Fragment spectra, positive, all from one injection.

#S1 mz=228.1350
mz:86.097 ab:33 C5H12N+; mz:87.056 ab:16 C3H7N2O+; mz:126.067 ab:11 C5H8N3O+; mz:139.123 ab:20 C8H15N2+ loss of C2H3NO3; mz:141.103 ab:52 C7H13N2O+ loss of C3H5NO2; mz:164.105 ab:30; mz:169.098 ab:27 C8H13N2O2+ loss of C2H5NO; mz:182.129 ab:88 C9H16N3O+ loss of CH2O2; mz:183.092 ab:19; mz:210.103 ab:10; mz:210.131 ab:18; mz:211.087 ab:33; mz:211.108 ab:85 C10H15N2O3+ loss of NH3; mz:228.135 ab:100 C10H18N3O3+ (precursor)
C10H18N3O3+; most likely C10H17N3O3 as [M+H]+. No structure assigned. Likely class: Carboxylic acids and derivatives. RT 2.2 min.

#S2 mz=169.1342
mz:81.071 ab:8 C6H9+ loss of C3H8N2O; mz:82.066 ab:7 C5H8N+ loss of C4H9NO; mz:96.082 ab:6 C6H10N+ loss of C3H7NO; mz:98.061 ab:16 C5H8NO+ loss of C4H9N; mz:99.056 ab:31 C4H7N2O+ loss of C5H10; mz:109.066 ab:18 C7H9O+ loss of C2H8N2; mz:113.108 ab:79 C6H13N2+ loss of C3H4O; mz:123.081 ab:9 C8H11O+ loss of CH6N2; mz:124.113 ab:100 C8H14N+ loss of CH3NO; mz:127.051 ab:5; mz:141.103 ab:84 C7H13N2O+ loss of C2H4; mz:141.139 ab:42 C8H17N2+ loss of CO; mz:151.087 ab:12; mz:169.134 ab:56 C9H17N2O+ (precursor)
Ion formula C9H17N2O+; adduct and structure open. RT 2.2 min.

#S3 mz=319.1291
mz:160.088 ab:5; mz:181.134 ab:8; mz:182.085 ab:8 C12H10N2+•; mz:188.083 ab:15; mz:197.129 ab:8; mz:198.133 ab:8; mz:211.087 ab:74 C13H11N2O+; mz:241.098 ab:14 C14H13N2O2+ loss of C2H6O3; mz:247.088 ab:11 C16H11N2O+ loss of H8O4; mz:265.098 ab:8 C16H13N2O2+ loss of 3 H2O; mz:273.172 ab:4; mz:283.109 ab:4 C16H15N2O3+ loss of 2 H2O; mz:301.119 ab:26 C16H17N2O4+ loss of H2O; mz:319.130 ab:100 C16H19N2O5+ (precursor)
C16H19N2O5+; most likely C16H18N2O5 as [M+H]+. No structure assigned. RT 2.2 min.
Chance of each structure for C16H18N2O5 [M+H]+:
1-(1H-perimidin-2-yl)pentane-1,2,3,4,5-pentol, OCC(O)C(O)C(O)C(O)C1=Nc2cccc3cccc(c23)N1 16%
1-(9H-pyrido[3,4-b]indol-1-yl)pentane-1,2,3,4,5-pentol, OCC(O)C(O)C(O)C(O)c1nccc2c1[nH]c1ccccc12 (in silico) 13%
1-(1H-benzo[f]benzimidazol-2-yl)pentane-1,2,3,4,5-pentol, OCC(O)C(O)C(O)C(O)c1nc2cc3ccccc3cc2[nH]1 13%
OCc1cc2c([nH]c3ccccc32)c(C(O)C(O)C(O)CO)n1 6%
not listed 52%

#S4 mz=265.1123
mz:81.046 ab:4 C4H5N2+; mz:84.082 ab:3 C5H10N+; mz:115.046 ab:3; mz:116.054 ab:3 C5H10NS+; mz:122.072 ab:35 C6H8N3+; mz:123.080 ab:40 C6H9N3+•; mz:127.051 ab:4; mz:174.103 ab:4 C10H12N3+ loss of C2H5NOS; mz:179.064 ab:3 C9H11N2S+ loss of C3H6N2O; mz:191.130 ab:4 C10H15N4+ loss of C2H2OS; mz:217.065 ab:2; mz:220.091 ab:18 C11H14N3S+ loss of CH3NO; mz:237.118 ab:18 C11H17N4S+ loss of CO; mz:265.113 ab:100 C12H17N4OS+ (precursor)
Ion formula C12H17N4OS+; adduct and structure open. RT 2.2 min.

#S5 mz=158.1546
mz:81.071 ab:36 C6H9+ loss of C3H11NO; mz:85.066 ab:22 C5H9O+ loss of C4H11N; mz:86.097 ab:58 C5H12N+ loss of C4H8O; mz:95.086 ab:7 C7H11+ loss of C2H9NO; mz:102.092 ab:24 C5H12NO+ loss of C4H8; mz:123.117 ab:100 C9H15+ loss of H2O + NH3; mz:158.155 ab:14 C9H20NO+ (precursor)
C9H20NO+; most likely C9H19NO as [M+H]+. No structure assigned. RT 2.2 min.
Chance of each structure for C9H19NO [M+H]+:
2,2,6,6-Tetramethyl-4-piperidinol, CC1(C)CC(O)CC(C)(C)N1 46%
3-amino-3,5,5-trimethylcyclohexan-1-ol, CC1(C)CC(O)CC(C)(N)C1 10%
not listed 44%

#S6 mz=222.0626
mz:93.071 ab:4 C7H9+; mz:101.043 ab:50 C5H9S+; mz:121.065 ab:8 C8H9O+; mz:123.081 ab:5 C8H11O+ loss of H5NOS2; mz:125.043 ab:4 C7H9S+ loss of CH7NO2S; mz:127.058 ab:5 C7H11S+ loss of CH5NO2S; mz:140.108 ab:6 C8H14NO+ loss of H2OS2; mz:154.073 ab:5; mz:159.030 ab:14 C7H11S2+ loss of CH5NO2; mz:163.124 ab:12; mz:177.041 ab:100 C7H13OS2+ loss of CH3NO; mz:187.025 ab:28 C8H11OS2+ loss of H2O + NH3; mz:205.036 ab:22 C8H13O2S2+ loss of NH3; mz:222.062 ab:19 C8H16NO2S2+ (precursor)
Ion formula C8H16NO2S2+; adduct and structure open. Likely class: Dithiolanes. RT 2.2 min.

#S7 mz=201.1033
mz:81.046 ab:2 C4H5N2+; mz:86.097 ab:1; mz:91.055 ab:2 C7H7+; mz:105.045 ab:1 C6H5N2+ loss of C6H8O; mz:123.056 ab:11 C6H7N2O+ loss of C6H6; mz:159.092 ab:7 C10H11N2+ loss of C2H2O; mz:183.092 ab:10 C12H11N2+ loss of H2O; mz:201.103 ab:100 C12H13N2O+ (precursor)
C12H13N2O+; most likely C12H12N2O as [M+H]+. No structure assigned. Likely class: Organooxygen compounds. RT 2.2 min.
Chance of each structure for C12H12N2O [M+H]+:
1-(2-benzyl-1H-imidazol-5-yl)ethanone, CC(=O)c1cnc(Cc2ccccc2)[nH]1 13%
1-(5-benzyl-1H-pyrazol-3-yl)ethanone, CC(=O)c1cc(Cc2ccccc2)[nH]n1 5%
not listed 82%

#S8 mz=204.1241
mz:81.071 ab:12 C6H9+; mz:109.066 ab:100 C7H9O+ loss of C2H9NO3; mz:111.045 ab:8 C6H7O2+ loss of C3H11NO2; mz:123.081 ab:23 C8H11O+ loss of CH7NO3; mz:127.076 ab:5 C7H11O2+ loss of C2H7NO2; mz:141.091 ab:11 C8H13O2+ loss of CH5NO2; mz:159.056 ab:14; mz:159.122 ab:7; mz:169.086 ab:75 C9H13O3+ loss of H2O + NH3; mz:187.051 ab:13; mz:187.097 ab:3
Ion formula C9H18NO4+; adduct and structure open. Likely class: Lactones. RT 2.3 min.

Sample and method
Organisms in the study include: Epicoccum, Bacillus
MS platform: Q Exactive
Study design: Crude extracts of fungal and bacterial strains isolated from citrus trees under high citrus greening (HLB) pressure were profiled by LC-MS. All strains inhibited Liberibacter crescens in vitro. The design has no replicated comparison groups.
Preparation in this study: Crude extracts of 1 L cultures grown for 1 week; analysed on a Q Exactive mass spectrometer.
This injection: material: crude extract of culture; time: 1 week
Project: Florida Citrus Strains crude extracts - 02212020
